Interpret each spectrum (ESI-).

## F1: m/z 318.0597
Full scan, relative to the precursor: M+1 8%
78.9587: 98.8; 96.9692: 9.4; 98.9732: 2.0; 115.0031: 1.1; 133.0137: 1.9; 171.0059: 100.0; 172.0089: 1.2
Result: Likely formula C8H18NO10P ([M-H]-, ion C8H17NO10P-). Elutes at 368 s. Collision energy 35.
Assigned peaks: 78.9587: O3P- | 96.9692: H2O4P- | 171.0059: C3H8O6P- loss of C5H9NO4

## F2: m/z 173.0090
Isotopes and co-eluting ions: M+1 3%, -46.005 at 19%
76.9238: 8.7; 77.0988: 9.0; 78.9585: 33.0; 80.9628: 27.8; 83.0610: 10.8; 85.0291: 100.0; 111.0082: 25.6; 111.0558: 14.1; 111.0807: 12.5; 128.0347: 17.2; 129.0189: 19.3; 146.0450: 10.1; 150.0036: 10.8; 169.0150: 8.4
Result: Ion formula C6H5O6-; adduct and structure open. Elutes at 368 s. Collision energy 35.
Assigned peaks: 85.0291: C4H5O2- loss of C2O4 | 111.0082: C5H3O3- loss of CH2O3 | 129.0189: C5H5O4- loss of CO2

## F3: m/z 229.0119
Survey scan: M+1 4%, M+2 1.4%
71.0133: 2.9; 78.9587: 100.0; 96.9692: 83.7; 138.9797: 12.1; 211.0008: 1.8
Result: Ion formula C5H10O8P-; adduct and structure open. Elutes at 369 s. Collision energy 35.
Assigned peaks: 78.9587: O3P- loss of C5H10O5 | 96.9692: H2O4P- loss of C5H8O4 | 138.9797: C2H4O5P- loss of C3H6O3

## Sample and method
Organism: Vibrio cholerae
Mass spectrometer: Thermo Fusion Orbitrap
Study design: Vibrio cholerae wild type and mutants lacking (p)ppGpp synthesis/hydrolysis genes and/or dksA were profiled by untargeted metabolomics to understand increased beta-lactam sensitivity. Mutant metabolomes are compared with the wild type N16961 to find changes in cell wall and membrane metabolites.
Material: bacterial cells
Strain: N16961 background
Genotype: wild type
Method: hilic neg
Sample metadata: sample source: Bacterial origin
Title: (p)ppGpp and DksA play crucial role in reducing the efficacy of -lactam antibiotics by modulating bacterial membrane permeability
